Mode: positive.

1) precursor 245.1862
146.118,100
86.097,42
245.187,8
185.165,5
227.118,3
Ion C12H25N2O3+, likely [M+H]+ of C12H24N2O3; structure open. Likely class: Carboxylic acids and derivatives. (p = 0.98). It comes off at 237 s.
Ranked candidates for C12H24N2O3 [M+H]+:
  COC(=O)C(CC(C)C)NC(=O)C(N)C(C)C 0.12
  something else 0.88
Assigned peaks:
  86.097 C5H12N+
  146.118 C7H16NO2+ (C5H9NO lost)
  185.165 C10H21N2O+ (C2H4O2 lost)
  245.187 C12H25N2O3+ (precursor)

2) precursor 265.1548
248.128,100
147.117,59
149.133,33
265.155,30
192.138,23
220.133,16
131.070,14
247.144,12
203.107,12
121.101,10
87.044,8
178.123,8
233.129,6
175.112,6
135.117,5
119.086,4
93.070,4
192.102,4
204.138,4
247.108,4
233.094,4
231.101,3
The ion is C14H21N2O3+. (p = 0.99). It comes off at 248 s.
Assigned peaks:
  87.044 C4H7O2+
  93.070 C7H9+
  119.086 C9H11+
  131.070 C6H11O3+
  135.117 C10H15+
  147.117 C11H15+
  149.133 C11H17+
  175.112 C12H15O+ (C2H6N2O2 lost)
  178.123 C11H16NO+ (C3H5NO2 lost)
  192.102 C11H14NO2+ (C3H7NO lost)
  192.138 C12H18NO+ (C2H3NO2 lost)
  203.107 C13H15O2+ (CH6N2O lost)
  204.138 C13H18NO+ (CH3NO2 lost)
  220.133 C13H18NO2+ (CH3NO lost)
  233.129 C13H17N2O2+ (CH4O lost)
  247.144 C14H19N2O2+ (H2O lost)
  248.128 C14H18NO3+ (NH3 lost)
  265.155 C14H21N2O3+ (precursor)

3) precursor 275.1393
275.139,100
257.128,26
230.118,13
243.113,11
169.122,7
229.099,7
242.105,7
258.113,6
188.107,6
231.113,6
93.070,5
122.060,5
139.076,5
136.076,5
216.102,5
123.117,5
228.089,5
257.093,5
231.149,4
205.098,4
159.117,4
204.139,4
The ion is C15H19N2O3+. (p = 0.90). It comes off at 247 s.
Assigned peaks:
  93.070 C7H9+
  122.060 C7H8NO+
  123.117 C9H15+
  136.076 C8H10NO+
  139.076 C8H11O2+
  159.117 C12H15+
  188.107 C12H14NO+ (C3H5NO2 lost)
  204.139 C13H18NO+ (C2HNO2 lost)
  205.098 C11H13N2O2+ (C4H6O lost)
  216.102 C13H14NO2+ (C2H5NO lost)
  228.089 C13H12N2O2+•
  230.118 C14H16NO2+ (CH3NO lost)
  231.113 C13H15N2O2+ (C2H4O lost)
  231.149 C14H19N2O+ (CO2 lost)
  242.105 C14H14N2O2+•
  243.113 C14H15N2O2+ (CH4O lost)
  257.128 C15H17N2O2+ (H2O lost)
  258.113 C15H16NO3+ (NH3 lost)
  275.139 C15H19N2O3+ (precursor)

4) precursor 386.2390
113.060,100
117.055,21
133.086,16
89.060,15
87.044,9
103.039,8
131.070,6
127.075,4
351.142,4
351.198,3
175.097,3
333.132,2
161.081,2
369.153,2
Ion C16H36NO9+, likely [M+NH4]+ of C16H32O9; structure open. (p = 0.94). It comes off at 240 s.
Assigned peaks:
  87.044 C4H7O2+
  89.060 C4H9O2+
  103.039 C4H7O3+
  113.060 C6H9O2+
  117.055 C5H9O3+
  127.075 C7H11O2+
  131.070 C6H11O3+

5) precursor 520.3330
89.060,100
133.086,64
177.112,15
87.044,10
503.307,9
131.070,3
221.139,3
Level 2: undecaethylene glycol | C22H46O12 | [M+NH4]+ | OCCOCCOCCOCCOCCOCCOCCOCCOCCOCCOCCO. Belongs to Organooxygen compounds. It comes off at 241 s.
Assigned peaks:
  87.044 C4H7O2+
  89.060 C4H9O2+ (*CCOCCO)
  131.070 C6H11O3+
  177.112 C8H17O4+ (*CCOCCOCCOCCO)
  221.139 C10H21O5+ (*CCOCCOCCOCCOCCO)
  503.307 C22H47O12+ (NH3 lost)

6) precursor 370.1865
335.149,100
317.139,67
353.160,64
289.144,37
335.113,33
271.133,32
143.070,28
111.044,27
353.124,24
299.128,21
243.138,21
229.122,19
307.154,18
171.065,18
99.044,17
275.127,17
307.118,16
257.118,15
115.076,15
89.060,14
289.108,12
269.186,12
Ion C18H28NO7+, likely [M+NH4]+ of C18H24O7; structure open. (p = 0.98). It comes off at 245 s.
Assigned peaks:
  89.060 C4H9O2+
  99.044 C5H7O2+
  111.044 C6H7O2+
  115.076 C6H11O2+
  143.070 C7H11O3+
  171.065 C8H11O4+
  229.122 C15H17O2+
  243.138 C16H19O2+
  257.118 C16H17O3+
  271.133 C17H19O3+ (CH9NO4 lost)
  275.127 C16H19O4+ (C2H9NO3 lost)
  289.108 C16H17O5+ (C2H11NO2 lost)
  289.144 C17H21O4+ (CH7NO3 lost)
  299.128 C18H19O4+ (H9NO3 lost)
  307.118 C16H19O6+ (C2H9NO lost)
  307.154 C17H23O5+ (CH5NO2 lost)
  317.139 C18H21O5+ (2 H2O + NH3 lost)
  335.149 C18H23O6+ (H2O + NH3 lost)
  353.160 C18H25O7+ (NH3 lost)

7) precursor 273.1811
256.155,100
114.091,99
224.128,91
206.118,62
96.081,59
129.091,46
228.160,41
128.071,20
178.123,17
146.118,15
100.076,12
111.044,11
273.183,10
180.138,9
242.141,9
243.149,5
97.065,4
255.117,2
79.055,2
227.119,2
Ion C13H25N2O4+, likely [M+H]+ of C13H24N2O4; structure open. Likely class: Fatty Acyls. (p = 0.97). It comes off at 238 s.
Ranked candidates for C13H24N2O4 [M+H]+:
  COC(=O)CCCCCNC(=O)CCCCC(N)=O (in silico) 0.19
  something else 0.81
Assigned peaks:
  96.081 C6H10N+
  97.065 C6H9O+
  100.076 C5H10NO+
  111.044 C6H7O2+
  114.091 C6H12NO+
  128.071 C6H10NO2+
  129.091 C7H13O2+
  146.118 C7H16NO2+
  178.123 C11H16NO+ (C2H9NO3 lost)
  180.138 C11H18NO+ (C2H7NO3 lost)
  206.118 C12H16NO2+ (CH9NO2 lost)
  224.128 C12H18NO3+ (CH7NO lost)
  228.160 C12H22NO3+ (CH3NO lost)
  256.155 C13H22NO4+ (NH3 lost)
  273.183 C13H25N2O4+ (precursor)

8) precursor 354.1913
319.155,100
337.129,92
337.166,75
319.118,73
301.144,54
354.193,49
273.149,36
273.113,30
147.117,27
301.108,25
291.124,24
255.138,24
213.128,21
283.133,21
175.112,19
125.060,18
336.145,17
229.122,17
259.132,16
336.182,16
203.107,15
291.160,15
Ion C18H28NO6+, likely [M+NH4]+ of C18H24O6; structure open. (p = 0.94). It comes off at 248 s.
Assigned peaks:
  125.060 C7H9O2+
  147.117 C11H15+
  175.112 C12H15O+
  203.107 C13H15O2+
  213.128 C15H17O+
  229.122 C15H17O2+
  255.138 C17H19O2+ (CH9NO4 lost)
  259.132 C16H19O3+ (C2H9NO3 lost)
  273.113 C16H17O4+ (C2H11NO2 lost)
  273.149 C17H21O3+ (CH7NO3 lost)
  283.133 C18H19O3+ (H9NO3 lost)
  291.160 C17H23O4+ (CH5NO2 lost)
  301.144 C18H21O4+ (2 H2O + NH3 lost)
  319.155 C18H23O5+ (H2O + NH3 lost)
  336.182 C18H26NO5+ (H2O lost)
  354.193 C18H28NO6+ (precursor)

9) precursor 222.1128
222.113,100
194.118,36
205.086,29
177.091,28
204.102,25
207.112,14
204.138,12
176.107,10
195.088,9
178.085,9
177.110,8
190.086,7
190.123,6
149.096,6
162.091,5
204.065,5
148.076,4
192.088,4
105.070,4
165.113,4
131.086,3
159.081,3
The ion is C12H16NO3+. (p = 1.00). It comes off at 242 s.
Assigned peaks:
  105.070 C8H9+
  131.086 C10H11+ (C2H5NO3 lost)
  148.076 C9H10NO+ (C3H6O2 lost)
  149.096 C10H13O+ (C2H3NO2 lost)
  159.081 C11H11O+ (CH5NO2 lost)
  162.091 C10H12NO+ (C2H4O2 lost)
  176.107 C11H14NO+ (CH2O2 lost)
  177.091 C11H13O2+ (CH3NO lost)
  190.086 C11H12NO2+ (CH4O lost)
  194.118 C11H16NO2+ (CO lost)
  204.102 C12H14NO2+ (H2O lost)
  205.086 C12H13O3+ (NH3 lost)
  222.113 C12H16NO3+ (precursor)

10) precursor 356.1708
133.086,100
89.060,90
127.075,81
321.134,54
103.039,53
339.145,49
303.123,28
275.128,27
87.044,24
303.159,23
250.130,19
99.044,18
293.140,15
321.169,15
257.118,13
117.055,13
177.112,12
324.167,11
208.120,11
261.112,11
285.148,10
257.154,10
Ion C17H26NO7+, likely [M+NH4]+ of C17H22O7; structure open. (p = 0.94). It comes off at 247 s.
Assigned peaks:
  87.044 C4H7O2+
  89.060 C4H9O2+
  99.044 C5H7O2+
  103.039 C4H7O3+
  117.055 C5H9O3+
  127.075 C7H11O2+
  177.112 C8H17O4+
  250.130 C10H20NO6+
  257.118 C16H17O3+ (CH9NO4 lost)
  261.112 C15H17O4+ (C2H9NO3 lost)
  275.128 C16H19O4+ (CH7NO3 lost)
  303.123 C17H19O5+ (2 H2O + NH3 lost)
  321.134 C17H21O6+ (H2O + NH3 lost)
  339.145 C17H23O7+ (NH3 lost)

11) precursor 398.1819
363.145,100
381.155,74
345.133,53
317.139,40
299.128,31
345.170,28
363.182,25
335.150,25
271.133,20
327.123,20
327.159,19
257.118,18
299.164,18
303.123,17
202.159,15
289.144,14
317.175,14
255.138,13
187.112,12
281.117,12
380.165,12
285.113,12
Ion C19H28NO8+, likely [M+NH4]+ of C19H24O8; structure open. (p = 0.97). It comes off at 244 s.
Assigned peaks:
  187.112 C13H15O+
  202.159 C14H20N+
  255.138 C17H19O2+
  257.118 C16H17O3+
  271.133 C17H19O3+
  281.117 C18H17O3+
  285.113 C17H17O4+
  289.144 C17H21O4+
  299.128 C18H19O4+ (CH9NO4 lost)
  303.123 C17H19O5+ (C2H9NO3 lost)
  317.139 C18H21O5+ (CH7NO3 lost)
  327.123 C19H19O5+ (H9NO3 lost)
  335.150 C18H23O6+ (CH5NO2 lost)
  345.133 C19H21O6+ (2 H2O + NH3 lost)
  363.145 C19H23O7+ (H2O + NH3 lost)
  381.155 C19H25O8+ (NH3 lost)

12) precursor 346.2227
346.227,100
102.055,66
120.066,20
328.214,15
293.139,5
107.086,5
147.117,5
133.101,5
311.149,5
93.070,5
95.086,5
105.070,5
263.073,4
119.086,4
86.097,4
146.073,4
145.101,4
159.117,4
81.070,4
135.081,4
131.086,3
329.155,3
Unknown. It comes off at 240 s.

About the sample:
Source given for the study: Ocean Environmental Samples
Instrument: Q Exactive
Method: Q Exactive
Project: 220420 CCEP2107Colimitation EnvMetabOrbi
